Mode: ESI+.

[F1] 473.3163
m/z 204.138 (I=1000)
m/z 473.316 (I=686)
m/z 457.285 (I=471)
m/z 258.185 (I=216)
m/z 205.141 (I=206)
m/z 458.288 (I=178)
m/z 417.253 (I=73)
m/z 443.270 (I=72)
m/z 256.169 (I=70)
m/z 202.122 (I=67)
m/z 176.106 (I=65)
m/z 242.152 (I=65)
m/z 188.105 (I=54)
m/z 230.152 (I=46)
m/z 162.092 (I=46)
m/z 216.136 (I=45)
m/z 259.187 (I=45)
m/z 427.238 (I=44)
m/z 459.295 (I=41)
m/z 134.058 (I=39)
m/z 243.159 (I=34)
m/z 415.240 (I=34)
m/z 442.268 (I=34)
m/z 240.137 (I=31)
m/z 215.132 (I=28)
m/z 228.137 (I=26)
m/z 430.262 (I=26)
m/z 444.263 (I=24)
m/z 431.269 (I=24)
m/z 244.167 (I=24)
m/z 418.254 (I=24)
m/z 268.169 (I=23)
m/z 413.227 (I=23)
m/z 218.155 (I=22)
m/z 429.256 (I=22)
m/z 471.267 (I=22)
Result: No confident match or formula. RT = 523 s

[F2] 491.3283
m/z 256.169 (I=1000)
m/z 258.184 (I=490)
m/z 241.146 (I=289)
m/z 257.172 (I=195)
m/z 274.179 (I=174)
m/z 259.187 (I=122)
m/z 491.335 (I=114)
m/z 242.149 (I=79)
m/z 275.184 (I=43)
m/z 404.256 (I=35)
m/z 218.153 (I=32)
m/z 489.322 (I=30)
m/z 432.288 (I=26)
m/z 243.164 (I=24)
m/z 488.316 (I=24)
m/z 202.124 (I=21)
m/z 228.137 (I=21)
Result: Unknown. RT = 514 s

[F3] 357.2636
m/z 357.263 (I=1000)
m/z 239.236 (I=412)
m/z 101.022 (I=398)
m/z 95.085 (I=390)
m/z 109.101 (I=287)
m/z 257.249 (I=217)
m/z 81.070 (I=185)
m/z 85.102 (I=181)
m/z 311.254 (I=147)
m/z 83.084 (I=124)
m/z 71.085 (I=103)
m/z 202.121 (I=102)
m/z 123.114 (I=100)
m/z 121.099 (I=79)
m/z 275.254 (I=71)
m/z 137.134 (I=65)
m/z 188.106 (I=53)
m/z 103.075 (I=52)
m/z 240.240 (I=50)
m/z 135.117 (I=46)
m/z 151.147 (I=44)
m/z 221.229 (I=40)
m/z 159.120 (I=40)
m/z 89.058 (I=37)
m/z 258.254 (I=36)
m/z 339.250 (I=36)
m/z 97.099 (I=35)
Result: Best ion formula, uncertain: C20H37O5+. RT = 492 s.
Peak formulas, by exact mass: 71.085: C5H11+; 81.070: C6H9+; 83.084: C6H11+; 85.102: C6H13+; 95.085: C7H11+; 97.099: C7H13+; 101.022: C4H5O3+; 103.075: C5H11O2+; 109.101: C8H13+; 121.099: C9H13+; 135.117: C10H15+; 151.147: C11H19+; 239.236: C16H31O+; 311.254: C19H35O3+; 339.250: C20H35O4+; 357.263: precursor

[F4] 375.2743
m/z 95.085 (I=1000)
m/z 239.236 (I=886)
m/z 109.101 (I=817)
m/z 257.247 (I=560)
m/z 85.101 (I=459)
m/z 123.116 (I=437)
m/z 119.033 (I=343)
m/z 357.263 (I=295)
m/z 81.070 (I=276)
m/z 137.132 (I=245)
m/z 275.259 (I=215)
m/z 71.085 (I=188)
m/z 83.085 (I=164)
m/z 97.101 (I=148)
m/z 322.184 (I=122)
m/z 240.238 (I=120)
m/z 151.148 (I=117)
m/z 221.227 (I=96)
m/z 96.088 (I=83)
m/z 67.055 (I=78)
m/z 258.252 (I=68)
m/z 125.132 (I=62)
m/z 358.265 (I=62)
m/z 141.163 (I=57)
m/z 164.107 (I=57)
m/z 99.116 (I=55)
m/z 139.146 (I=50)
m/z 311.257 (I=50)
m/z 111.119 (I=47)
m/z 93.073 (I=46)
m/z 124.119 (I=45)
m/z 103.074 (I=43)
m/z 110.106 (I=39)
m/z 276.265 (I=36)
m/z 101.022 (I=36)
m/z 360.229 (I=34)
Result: Level 3: related to the [M+H]+ ion of Ceratodictyol, CCCCCCCCCCC(O)C=CCCCOCC(O)CO, with +CO2 (+43.9898 Da). (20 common, 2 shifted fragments) That gives C20H38O6 ([M+H]+). Probably a carboxyl group added; the site is not known. The link is tentative. RT = 493 s.
Peak formulas, by exact mass: 67.055: C5H7+; 71.085: C5H11+; 81.070: C6H9+; 83.085: C6H11+; 85.101: C6H13+; 95.085: C7H11+; 97.101: C7H13+; 99.116: C7H15+; 109.101: C8H13+; 123.116: C9H15+; 125.132: C9H17+; 137.132: C10H17+; 151.148: C11H19+; 239.236: C16H31O+; 257.247: C16H33O2+; 357.263: C20H37O5+

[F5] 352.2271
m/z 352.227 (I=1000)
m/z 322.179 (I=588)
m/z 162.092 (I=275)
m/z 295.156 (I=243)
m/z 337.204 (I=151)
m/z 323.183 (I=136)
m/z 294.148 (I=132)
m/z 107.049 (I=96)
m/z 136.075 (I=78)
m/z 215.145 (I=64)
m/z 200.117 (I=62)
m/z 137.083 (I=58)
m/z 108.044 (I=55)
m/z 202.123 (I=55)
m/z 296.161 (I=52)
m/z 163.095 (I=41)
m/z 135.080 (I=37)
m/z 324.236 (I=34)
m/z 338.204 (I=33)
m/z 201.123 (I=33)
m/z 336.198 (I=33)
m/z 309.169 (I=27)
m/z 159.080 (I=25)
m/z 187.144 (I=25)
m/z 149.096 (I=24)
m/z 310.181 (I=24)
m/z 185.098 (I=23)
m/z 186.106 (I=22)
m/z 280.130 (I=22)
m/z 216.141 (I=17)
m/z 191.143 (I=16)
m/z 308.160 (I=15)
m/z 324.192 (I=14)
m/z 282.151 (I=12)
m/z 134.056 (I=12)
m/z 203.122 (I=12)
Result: Ion formula C23H30NO2+; adduct and structure open. RT = 511 s.
Peak formulas, by exact mass: 107.049: C7H7O+; 108.044: C6H6NO+; 135.080: C9H11O+; 136.075: C8H10NO+; 149.096: C10H13O+; 159.080: C11H11O+; 162.092: C10H12NO+; 294.148: C19H20NO2+; 310.181: C20H24NO2+; 322.179: C21H24NO2+; 352.227: precursor

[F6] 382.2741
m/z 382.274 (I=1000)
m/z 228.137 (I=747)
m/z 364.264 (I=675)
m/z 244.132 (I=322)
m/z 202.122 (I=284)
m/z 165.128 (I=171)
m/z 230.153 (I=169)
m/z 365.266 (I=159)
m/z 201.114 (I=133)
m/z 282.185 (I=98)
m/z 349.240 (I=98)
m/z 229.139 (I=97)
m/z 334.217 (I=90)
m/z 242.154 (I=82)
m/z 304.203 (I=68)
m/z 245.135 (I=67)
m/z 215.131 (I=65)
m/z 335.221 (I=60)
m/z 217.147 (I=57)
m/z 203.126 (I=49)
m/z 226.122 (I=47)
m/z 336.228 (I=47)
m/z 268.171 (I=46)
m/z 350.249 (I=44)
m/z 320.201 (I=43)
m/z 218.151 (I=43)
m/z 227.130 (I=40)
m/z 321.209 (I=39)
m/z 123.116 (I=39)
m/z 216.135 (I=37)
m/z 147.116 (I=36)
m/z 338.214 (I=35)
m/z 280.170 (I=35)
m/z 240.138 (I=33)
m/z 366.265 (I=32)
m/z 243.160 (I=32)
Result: Best ion formula, uncertain: C25H36NO2+. RT = 526 s.
Peak formulas, by exact mass: 123.116: C9H15+; 147.116: C11H15+; 165.128: C11H17O+; 226.122: C15H16NO+; 228.137: C15H18NO+; 230.153: C15H20NO+; 240.138: C16H18NO+; 242.154: C16H20NO+; 244.132: C15H18NO2+; 268.171: C18H22NO+; 280.170: C19H22NO+; 282.185: C19H24NO+; 304.203: C22H26N+; 320.201: C22H26NO+; 334.217: C23H28NO+; 336.228: C23H30NO+; 350.249: C24H32NO+; 364.264: C25H34NO+; 382.274: precursor

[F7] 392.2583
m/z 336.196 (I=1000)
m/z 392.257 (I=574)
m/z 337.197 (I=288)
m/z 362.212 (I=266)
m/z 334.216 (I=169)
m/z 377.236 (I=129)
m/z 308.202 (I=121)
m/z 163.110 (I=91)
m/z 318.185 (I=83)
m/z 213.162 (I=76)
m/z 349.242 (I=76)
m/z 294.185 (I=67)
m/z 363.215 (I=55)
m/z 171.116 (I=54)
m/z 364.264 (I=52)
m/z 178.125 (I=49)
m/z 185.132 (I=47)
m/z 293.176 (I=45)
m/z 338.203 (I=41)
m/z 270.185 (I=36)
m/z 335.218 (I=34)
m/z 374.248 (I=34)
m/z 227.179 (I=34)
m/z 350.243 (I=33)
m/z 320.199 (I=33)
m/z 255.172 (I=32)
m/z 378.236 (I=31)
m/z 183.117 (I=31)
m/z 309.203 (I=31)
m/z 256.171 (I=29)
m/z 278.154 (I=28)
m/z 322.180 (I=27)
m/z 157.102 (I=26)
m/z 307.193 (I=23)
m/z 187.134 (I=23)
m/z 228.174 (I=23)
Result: Best ion formula, uncertain: C26H34NO2+. RT = 533 s.
Peak formulas, by exact mass: 163.110: C11H15O+; 171.116: C13H15+; 185.132: C14H17+; 213.162: C16H21+; 294.185: C20H24NO+; 308.202: C21H26NO+; 318.185: C22H24NO+; 334.216: C23H28NO+; 336.196: C22H26NO2+; 362.212: C24H28NO2+; 364.264: C25H34NO+; 392.257: precursor

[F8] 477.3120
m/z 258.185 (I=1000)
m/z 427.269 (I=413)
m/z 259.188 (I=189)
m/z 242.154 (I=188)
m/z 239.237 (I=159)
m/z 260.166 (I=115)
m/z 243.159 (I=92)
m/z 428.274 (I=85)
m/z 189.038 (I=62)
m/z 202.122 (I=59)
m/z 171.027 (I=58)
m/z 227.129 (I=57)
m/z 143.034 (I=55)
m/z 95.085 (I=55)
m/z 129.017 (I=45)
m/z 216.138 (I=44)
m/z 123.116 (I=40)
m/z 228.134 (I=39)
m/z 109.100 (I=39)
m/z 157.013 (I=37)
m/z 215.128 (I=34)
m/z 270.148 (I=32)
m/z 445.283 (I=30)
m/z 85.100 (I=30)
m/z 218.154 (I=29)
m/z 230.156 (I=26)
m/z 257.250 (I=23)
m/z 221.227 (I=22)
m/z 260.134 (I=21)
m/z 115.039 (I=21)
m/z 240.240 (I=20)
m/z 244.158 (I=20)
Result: Unknown. RT = 492 s

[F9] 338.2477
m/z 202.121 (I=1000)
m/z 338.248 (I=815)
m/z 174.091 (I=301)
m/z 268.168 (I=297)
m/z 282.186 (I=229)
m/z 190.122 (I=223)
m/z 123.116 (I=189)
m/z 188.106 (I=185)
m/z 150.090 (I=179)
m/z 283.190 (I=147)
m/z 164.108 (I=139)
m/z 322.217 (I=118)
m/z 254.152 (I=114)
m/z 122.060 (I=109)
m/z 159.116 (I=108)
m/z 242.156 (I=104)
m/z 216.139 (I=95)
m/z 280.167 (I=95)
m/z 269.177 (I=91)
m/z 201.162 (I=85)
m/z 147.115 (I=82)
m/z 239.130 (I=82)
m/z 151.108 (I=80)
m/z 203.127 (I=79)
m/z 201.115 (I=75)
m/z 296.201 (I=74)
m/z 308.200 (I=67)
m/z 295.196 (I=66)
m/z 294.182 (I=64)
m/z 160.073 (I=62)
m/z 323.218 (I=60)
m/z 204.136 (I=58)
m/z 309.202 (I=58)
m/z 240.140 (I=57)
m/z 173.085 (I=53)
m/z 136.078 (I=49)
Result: Ion formula C23H32NO+; adduct and structure open. RT = 498 s.
Peak formulas, by exact mass: 122.060: C7H8NO+; 123.116: C9H15+; 147.115: C11H15+; 150.090: C9H12NO+; 159.116: C12H15+; 174.091: C11H12NO+; 188.106: C12H14NO+; 190.122: C12H16NO+; 201.162: C15H21+; 204.136: C13H18NO+; 216.139: C14H18NO+; 254.152: C17H20NO+; 268.168: C18H22NO+; 280.167: C19H22NO+; 282.186: C19H24NO+; 294.182: C20H24NO+; 296.201: C20H26NO+; 308.200: C21H26NO+; 322.217: C22H28NO+; 338.248: precursor

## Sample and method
Source given for the study: food metagenome
MS platform: maXis
Method: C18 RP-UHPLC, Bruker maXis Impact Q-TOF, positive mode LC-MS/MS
Material: food and beverage
Extract: ethanol
Study: Global Foodomics dataset 3500
Tags: food
